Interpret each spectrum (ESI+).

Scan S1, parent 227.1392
(227.1402 100) "C11H19N2O3+ precursor";(209.1532 45);(209.1285 12) "C11H17N2O2+"
(199.1437 8) "C10H19N2O2+";(191.1428 24);(185.1284 33) "C9H17N2O2+"
(173.1323 8);(168.1017 10) "C9H14NO2+";(163.1479 13)
(161.9693 9);(135.1167 28) "C10H15+";(133.1010 10) "C10H13+"
(125.0710 9) "C6H9N2O+";(119.0855 7) "C9H11+";(117.9803 8)
(114.0552 8) "C5H8NO2+";(109.1014 14) "C8H13+";(100.0396 9) "C4H6NO2+"
(93.0704 8) "C7H9+";(90.9771 38);(86.0969 47) "C5H12N+"
(86.0605 25) "C4H8NO+"
Result: C11H19N2O3+; most likely C11H18N2O3 as [M+H]+. No structure assigned. Class: Carboxylic acids and derivatives. Confidence 0.91. It comes off at 6.0 min.

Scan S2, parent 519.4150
(519.4080 12);(501.4037 24) "C31H53N2O3+";(483.3946 100) "C31H51N2O2+"
(420.3105 5);(339.2687 11);(321.2574 6)
(289.2529 4);(145.1334 69) "C7H17N2O+";(128.1068 16)
(86.0969 12)
Result: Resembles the [M+H]+ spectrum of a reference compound (CC(CCC(=O)N1CCNCC1)C1CCC2C3CCC4CC(O)CCC4(C)C3CC(O)C12C, m/z 461.3738); the precursor differs by +C3H6O. That gives C31H54N2O4 ([M+H]+). The formula is firmer than the structure. It comes off at 6.0 min.

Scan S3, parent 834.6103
(426.3210 18) "C24H44NO5+";(373.2736 59) "C24H37O3+";(355.2629 100) "C24H35O2+"
(337.2538 5) "C24H33O+";(319.2422 4) "C24H31+"
Result: Ion formula C48H84NO10+; adduct and structure open. Confidence 0.95. It comes off at 6.0 min.

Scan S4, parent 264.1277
(264.1273 15) "C12H18N5S+ precursor";(208.0649 100) "C8H10N5S+";(196.0650 41) "C7H10N5S+"
Result: C12H18N5S+; most likely C12H17N5S as [M+H]+. No structure assigned. Class: Imidazopyrimidines. Confidence 0.99. It comes off at 6.1 min.
Candidates for C12H17N5S [M+H]+, with the chance of each: CSc1nc(NCC=C(C)C)c2ncn(C)c2n1, p=50% | CSc1nc(NCC=C(C)C)c2c(ncn2C)n1, p=9% | CSc1nc(NCC=C(C)C)c2n[nH]c(C)c2n1, p=3% | something else, p=38%

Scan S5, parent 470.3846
(417.3360 34) "C27H45O3+";(399.3255 51) "C27H43O2+";(381.3148 100) "C27H41O+"
(363.3046 20);(281.2249 4);(255.2103 7) "C19H27+"
(253.1949 12) "C19H25+";(227.1799 4) "C17H23+";(213.1640 6) "C16H21+"
(199.1484 5) "C15H19+";(161.1324 5) "C12H17+";(159.1168 6) "C12H15+"
(145.1010 9) "C11H13+";(127.1118 6) "C8H15O+";(109.1015 14) "C8H13+"
(95.0858 4) "C7H11+";(81.0704 5) "C6H9+"
Result: C27H52NO5+; most likely C27H48O5 as [M+NH4]+. No structure assigned. Class: Steroids and steroid derivatives. Confidence 0.97. It comes off at 6.1 min.
Candidates for C27H48O5 [M+NH4]+, with the chance of each: 5beta-Bufol, CC(CCCC(C)(O)CO)C1CCC2C3C(O)CC4CC(O)CCC4(C)C3CC(O)C12C, p=14% | 5b-Cholestane-3a,7a,12a,24,25-pentol, CC(CCC(O)C(C)(C)O)C1CCC2C3C(O)CC4CC(O)CCC4(C)C3CC(O)C12C, p=8% | 5b-Cholestane-3a,7a,12a,23R,25-pentol, CC(CC(O)CC(C)(C)O)C1CCC2C3C(O)CC4CC(O)CCC4(C)C3CC(O)C12C, p=5% | 5beta-cholestane-3alpha,7alpha,12alpha,24,26-pentol, CC(CO)C(O)CCC(C)C1CCC2C3C(O)CC4CC(O)CCC4(C)C3CC(O)C12C, p=4% | something else, p=69%

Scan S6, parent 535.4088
(535.4127 14) "C31H55N2O5+ precursor";(517.3987 35) "C31H53N2O4+";(499.3889 100) "C31H51N2O3+"
(464.2677 7);(457.3803 8);(339.2674 12)
(321.2579 7);(243.1709 7) "C12H23N2O3+";(161.1283 55) "C7H17N2O2+"
(144.1017 15);(102.0916 8);(86.0969 5)
(84.0813 17)
Result: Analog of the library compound (CC(CCC(=O)OCC(C)(C)N)C1CCC2C3CCC4CC(O)CCC4(C)C3CC(O)C12C); mass difference +71.0371, +C3H5NO. Ion C31H55N2O5+, neutral C31H54N2O5. Treat the relationship as a lead only. It comes off at 6.1 min.

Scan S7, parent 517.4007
(517.4050 7) "C31H53N2O4+ precursor";(499.3889 100) "C31H51N2O3+";(481.3786 82) "C31H49N2O2+"
(476.3392 7);(463.2704 7);(457.3820 5)
(338.2560 5);(337.2505 29) "C19H33N2O3+";(319.2414 7)
(309.2568 5) "C23H33+";(309.2247 5);(227.1756 17) "C12H23N2O2+"
(222.1492 8) "C13H20NO2+";(164.0934 5);(163.1117 10) "C11H15O+"
(161.1291 6) "C7H17N2O2+";(145.1335 87) "C7H17N2O+";(128.1070 31) "C7H14NO+"
(109.1017 5) "C8H13+";(105.0701 9) "C8H9+";(86.0969 30) "C5H12N+"
(84.0813 17) "C5H10N+"
Result: Ion formula C31H53N2O4+; adduct and structure open. Class: Steroids and steroid derivatives. May be an in-source fragment. Confidence 1.00. It comes off at 6.1 min.

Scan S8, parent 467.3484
(432.3105 19) "C26H42NO4+";(414.3000 100) "C26H40NO3+";(339.2680 19) "C24H35O+"
(321.2576 13) "C24H33+";(215.1792 6) "C16H23+";(201.1635 7) "C15H21+"
(175.1482 5) "C13H19+";(161.1323 6) "C12H17+";(158.0811 7) "C7H12NO3+"
(76.0399 7) "C2H6NO2+"
Result: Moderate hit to Glycoursodeoxycholic acid, C(C)(CCC(=O)NCC(=O)O)C1CCC2C3C(O)CC4CC(O)CCC4(C)C3CCC12C; C26H43NO5 as [M+NH4]+. The formula is firmer than the structure. (Lipids and lipid-like molecules / Steroids and steroid derivatives). It comes off at 6.1 min.

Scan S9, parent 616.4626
(233.1741 18) "C12H25O4+";(175.1329 52) "C9H19O3+";(117.0912 100) "C6H13O2+"
(115.0756 14) "C6H11O2+";(101.0965 6) "C6H13O+";(99.0809 5) "C6H11O+"
Result: PPG (10), CC(O)COC(C)COC(C)COC(C)COC(C)COC(C)COC(C)COC(C)COC(C)COC(C)CO or a close isomer (C30H62O11, [M+NH4]+). Class: Organooxygen compounds. Confidence 0.94. It comes off at 6.1 min.
Candidates for C30H62O11 [M+NH4]+, with the chance of each: PPG (10), CC(O)COC(C)COC(C)COC(C)COC(C)COC(C)COC(C)COC(C)COC(C)COC(C)CO, p=48% | CC(O)COC(C)COC(C)COC(C)COC(C)COCC(C)OCC(C)OCC(C)OCC(C)OCC(C)O, p=10% | something else, p=42%

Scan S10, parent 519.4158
(519.4157 10) "C31H55N2O4+ precursor";(501.4044 60) "C31H53N2O3+";(483.3940 100) "C31H51N2O2+"
(339.2680 9);(321.2568 9);(227.1754 6) "C12H23N2O2+"
(215.1790 4) "C16H23+";(145.1334 83) "C7H17N2O+";(128.1070 24) "C7H14NO+"
(86.0969 19) "C5H12N+"
Result: C31H55N2O4+; most likely C31H54N2O4 as [M+H]+. No structure assigned. Class: Steroids and steroid derivatives. Confidence 0.92. It comes off at 6.1 min.
Candidates for C31H54N2O4 [M+H]+, with the chance of each: CC(=O)NCCCCCNC(=O)CCC(C)C1CCC2C3CCC4CC(O)CCC4(C)C3CC(O)C12C (in silico), p=20% | CC(=O)NCCCCCNC(=O)CCC(C)C1CCC2C3CC(O)C4CC(O)CCC4(C)C3CCC12C (in silico), p=4% | something else, p=76%

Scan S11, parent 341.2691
(323.2575 82) "C20H35O3+";(305.2472 100) "C20H33O2+";(287.2366 21) "C20H31O+"
(279.2686 20) "C19H35O+";(277.2523 31) "C19H33O+";(235.1686 30)
(213.1636 18);(207.1740 17) "C14H23O+";(199.1478 15)
(189.1640 18);(175.1478 16) "C13H19+";(149.1324 18) "C11H17+"
(135.1170 25) "C10H15+";(133.1010 21) "C10H13+";(125.0959 17) "C8H13O+"
(121.1011 25) "C9H13+";(119.0858 17) "C9H11+";(109.1015 27) "C8H13+"
(107.0859 25) "C8H11+";(95.0858 51) "C7H11+";(93.0703 19) "C7H9+"
(81.0704 37) "C6H9+"
Result: Ion formula C20H37O4+; adduct and structure open. Confidence 1.00. It comes off at 6.1 min.

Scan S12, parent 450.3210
(414.2997 100) "C26H40NO3+";(339.2677 33) "C24H35O+";(321.2572 23) "C24H33+"
(229.1942 4) "C17H25+";(229.1586 7) "C16H21O+";(225.1635 5) "C17H21+"
(215.1791 12) "C16H23+";(211.1478 8) "C16H19+";(201.1635 7) "C15H21+"
(175.1479 5) "C13H19+";(161.1322 7) "C12H17+";(159.1165 5) "C12H15+"
(158.0810 8) "C7H12NO3+";(149.1323 6) "C11H17+";(147.1166 7) "C11H15+"
(135.1167 8) "C10H15+";(133.1011 5) "C10H13+";(121.1012 6) "C9H13+"
(107.0858 7) "C8H11+";(95.0859 4) "C7H11+";(81.0704 5) "C6H9+"
(76.0399 14) "C2H6NO2+"
Result: Glycoursodeoxycholic acid, CC(CCC(=O)NCC(=O)O)C1CCC2C3C(O)CC4CC(O)CCC4(C)C3CCC12C or a close isomer (C26H43NO5, [M+H]+). Class: Steroids and steroid derivatives. Confidence 0.98. It comes off at 6.2 min.
Candidates for C26H43NO5 [M+H]+, with the chance of each: glycodeoxycholic acid, CC(CCC(=O)NCC(=O)O)C1CCC2C3CCC4CC(O)CCC4(C)C3CC(O)C12C, p=30% | Glycoursodeoxycholic acid, CC(CCC(=O)NCC(=O)O)C1CCC2C3C(O)CC4CC(O)CCC4(C)C3CCC12C, p=11% | something else, p=59%

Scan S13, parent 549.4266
(549.4207 10) "C32H57N2O5+ precursor";(531.4163 33) "C32H55N2O4+";(513.4050 100) "C32H53N2O3+"
(339.2672 8);(321.2575 4);(175.1440 72) "C8H19N2O2+"
(163.0388 5);(158.1175 20);(86.0968 7)
(84.0813 4)
Result: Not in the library, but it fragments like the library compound (CC(CCC(=O)N1CCNCC1)C1CCC2C3CCC4CC(O)CCC4(C)C3CC(O)C12C) offset by +88.0524 = +C4H8O2. Formula C32H56N2O5, [M+H]+. The formula is firmer than the structure. It comes off at 6.2 min.

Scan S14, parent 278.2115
(278.2104 5) "C17H28NO2+ precursor";(213.9226 6);(204.1381 4) "C13H18NO+"
(196.1694 10) "C12H22NO+";(180.1380 6) "C11H18NO+";(163.1115 13) "C11H15O+"
(162.1277 5) "C11H16N+";(151.1116 6) "C10H15O+";(145.1011 5) "C11H13+"
(137.1325 4) "C10H17+";(135.1168 6) "C10H15+";(121.1013 14) "C9H13+"
(109.1014 6) "C8H13+";(93.0703 4) "C7H9+";(83.0496 100) "C5H7O+"
(81.0703 4) "C6H9+"
Result: C17H28NO2+; most likely C17H27NO2 as [M+H]+. No structure assigned. Class: Prenol lipids. Confidence 0.96. It comes off at 6.3 min.

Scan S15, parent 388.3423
(388.3417 85) "C22H46NO4+ precursor";(283.2628 86) "C18H35O2+";(237.1847 5)
(132.1019 100) "C6H14NO2+";(114.0915 13) "C6H12NO+";(95.0860 5) "C7H11+"
(88.0762 7) "C4H10NO+"
Result: Ion formula C22H46NO4+; adduct and structure open. Class: Fatty Acyls. Confidence 1.00. It comes off at 6.3 min.

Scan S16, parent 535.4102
(535.4097 14) "C31H55N2O5+ precursor";(517.3993 35) "C31H53N2O4+";(499.3887 100) "C31H51N2O3+"
(457.3783 16);(439.3681 4);(339.2673 8)
(321.2571 7);(243.1708 5) "C12H23N2O3+";(161.1282 38) "C7H17N2O2+"
(102.0916 11);(86.0969 6);(84.0812 25)
Result: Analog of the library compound (CC(CCC(=O)OCC(C)(C)N)C1CCC2C3CCC4CC(O)CCC4(C)C3CC(O)C12C); mass difference +71.0371, +C3H5NO. Ion C31H55N2O5+, neutral C31H54N2O5. The scaffold is a hypothesis. It comes off at 6.3 min.

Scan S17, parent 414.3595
(414.3573 78) "C24H48NO4+ precursor";(309.2782 64) "C20H37O2+";(150.1123 4) "C6H16NO3+"
(135.1166 4) "C10H15+";(132.1018 100) "C6H14NO2+";(114.0915 12) "C6H12NO+"
(109.1014 5) "C8H13+";(95.0859 6) "C7H11+";(88.0761 8) "C4H10NO+"
(81.0704 4) "C6H9+"
Result: Ion formula C24H48NO4+; adduct and structure open. Class: Fatty Acyls. Confidence 1.00. It comes off at 6.3 min.

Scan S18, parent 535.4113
(535.4152 13) "C31H55N2O5+ precursor";(517.3995 35) "C31H53N2O4+";(499.3890 100) "C31H51N2O3+"
(457.3785 15);(439.3672 4);(339.2680 9)
(321.2571 6);(243.1704 5) "C12H23N2O3+";(161.1283 38) "C7H17N2O2+"
(102.0917 12);(86.0970 6);(84.0813 25)
Result: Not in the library, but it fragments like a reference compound (CC(CCC(=O)OCC(C)(C)N)C1CCC2C3CCC4CC(O)CCC4(C)C3CC(O)C12C) offset by +71.0371 = +C3H5NO. That gives C31H54N2O5 ([M+H]+). The scaffold is a hypothesis. It comes off at 6.4 min.

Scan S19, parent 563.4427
(563.4424 13) "C33H59N2O5+ precursor";(545.4308 86) "C33H57N2O4+";(527.4203 100) "C33H55N2O3+"
(475.3889 15) "C29H51N2O3+";(457.3783 46) "C29H49N2O2+";(439.3682 12)
(339.2688 7);(321.2569 7);(215.1787 5) "C16H23+"
(201.1630 6) "C15H21+";(189.1597 20) "C9H21N2O2+";(119.1179 7) "C5H15N2O+"
(103.1232 5) "C5H15N2+";(102.0917 27) "C5H12NO+";(86.0969 17) "C5H12N+"
(84.0813 78) "C5H10N+"
Result: Ion formula C33H59N2O5+; adduct and structure open. Class: Steroids and steroid derivatives. Confidence 1.00. It comes off at 6.4 min.

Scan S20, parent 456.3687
(456.3686 80) "C26H50NO5+ precursor";(438.3572 9) "C26H48NO4+";(396.3470 7) "C24H46NO3+"
(323.2948 5) "C21H39O2+";(309.2784 79) "C20H37O2+";(174.1124 51) "C8H16NO3+"
(109.1016 5) "C8H13+";(95.0860 6) "C7H11+";(88.0762 7) "C4H10NO+"
(87.0446 100) "C4H7O2+";(83.0862 5) "C6H11+";(81.0703 4) "C6H9+"
Result: C26H50NO5+; most likely C26H49NO5 as [M+H]+. No structure assigned. Confidence 0.82. It comes off at 6.4 min.
Candidates for C26H49NO5 [M+H]+, with the chance of each: CCCCCCCCC=CCCCCCCCC(=O)OCCN(CCO)CCOC(C)=O (in silico), p=22% | something else, p=78%

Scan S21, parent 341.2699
(323.2606 35);(305.2469 96) "C20H33O2+";(285.2058 46) "C16H29O4+"
(281.3023 31);(249.1846 92);(221.1901 44) "C15H25O+"
(203.1789 29);(163.1476 26) "C12H19+";(149.1326 36) "C11H17+"
(147.1167 24) "C11H15+";(135.1164 41) "C10H15+";(123.1169 44) "C9H15+"
(121.1013 48) "C9H13+";(119.0856 24) "C9H11+";(109.1014 87) "C8H13+"
(107.0856 42) "C8H11+";(95.0860 100) "C7H11+";(93.0704 29) "C7H9+"
(85.0654 26) "C5H9O+";(83.0860 24) "C6H11+";(83.0497 28) "C5H7O+"
(81.0705 68) "C6H9+"
Result: Ion formula C20H37O4+; adduct and structure open. Confidence 1.00. It comes off at 6.5 min.

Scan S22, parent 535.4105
(535.4052 11) "C31H55N2O5+ precursor";(517.4002 41) "C31H53N2O4+";(499.3889 100) "C31H51N2O3+"
(464.2908 13);(457.3795 15) "C29H49N2O2+";(402.3432 7)
(384.3339 10);(339.2688 8);(321.2568 7)
(201.1621 4);(161.1285 36) "C7H17N2O2+";(102.0918 14) "C5H12NO+"
(84.0813 29) "C5H10N+"
Result: C31H55N2O5+; most likely C31H54N2O5 as [M+H]+. No structure assigned. Class: Steroids and steroid derivatives. Confidence 0.87. It comes off at 6.6 min.
Candidates for C31H54N2O5 [M+H]+, with the chance of each: CC(=O)N(O)CCCCCNC(=O)CCC(C)C1CCC2C3CCC4CC(O)CCC4(C)C3CC(O)C12C (in silico), p=19% | something else, p=81%

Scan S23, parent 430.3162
(412.3047 76) "C23H42NO5+";(394.2940 24) "C23H40NO4+";(366.3011 14) "C22H40NO3+"
(325.2726 9) "C20H37O3+";(311.2943 14) "C20H39O2+";(307.2628 100) "C20H35O2+"
(298.2202 22);(289.2536 11) "C20H33O+";(261.2583 12) "C19H33+"
(228.1791 9);(149.1330 9) "C11H17+";(144.0658 9) "C6H10NO3+"
(135.1173 13) "C10H15+";(123.1168 17) "C9H15+";(109.1014 23) "C8H13+"
(107.0863 11) "C8H11+";(106.0502 96) "C3H8NO3+";(97.1019 9) "C7H13+"
(95.0860 27) "C7H11+";(88.0398 17) "C3H6NO2+";(83.0863 9) "C6H11+"
(81.0704 30) "C6H9+"
Result: C23H44NO6+; most likely C23H43NO6 as [M+H]+. No structure assigned. Confidence 0.99. It comes off at 6.6 min.

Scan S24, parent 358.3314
(340.3206 26) "C21H42NO2+";(322.3101 97) "C21H40NO+";(313.1988 50)
(312.1960 7);(305.2835 9) "C21H37O+";(295.2628 100) "C19H35O2+"
(287.2729 9) "C21H35+";(277.2523 11) "C19H33O+";(239.2011 8)
(157.1221 14) "C9H17O2+";(137.1323 7) "C10H17+";(135.1170 8) "C10H15+"
(133.1017 7) "C10H13+";(126.0552 11);(123.1169 16) "C9H15+"
(121.1012 7) "C9H13+";(111.1171 11) "C8H15+";(109.1014 27) "C8H13+"
(97.1016 20) "C7H13+";(95.0859 24) "C7H11+";(83.0861 19) "C6H11+"
(81.0704 24) "C6H9+"
Result: Ion formula C21H44NO3+; adduct and structure open. Confidence 0.97. It comes off at 6.6 min.

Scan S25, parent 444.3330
(427.3050 35) "C24H43O6+";(426.3214 25) "C24H44NO5+";(408.3104 9) "C24H42NO4+"
(399.2500 22);(321.2781 33) "C21H37O2+";(315.1799 100) "C16H27O6+"
(299.1614 37);(277.2156 21);(233.1896 17) "C16H25O+"
(209.1169 17) "C12H17O3+";(199.0728 37);(177.1118 9)
(165.0909 43) "C10H13O2+";(147.0802 10) "C10H11O+";(133.0859 51)
(121.0649 65) "C8H9O+";(106.0501 29);(101.0962 9) "C6H13O+"
(93.0703 9) "C7H9+";(89.0602 64);(83.0860 10) "C6H11+"
(81.0705 10) "C6H9+"
Result: Ion formula C24H46NO6+; adduct and structure open. Class: Benzene and substituted derivatives. Confidence 1.00. It comes off at 6.7 min.

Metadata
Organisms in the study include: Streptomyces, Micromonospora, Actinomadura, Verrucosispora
Mass spectrometer: Q Exactive
This injection: strain: PTE-024; time: 7 days; medium: medium A1; material: bacterial culture crude extract; method: Q Exactive, C18, positive mode; extract: ethyl acetate
Project: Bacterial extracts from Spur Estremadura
Keywords: Spur Estremadura, Bacteria, Marine bacteria
Repository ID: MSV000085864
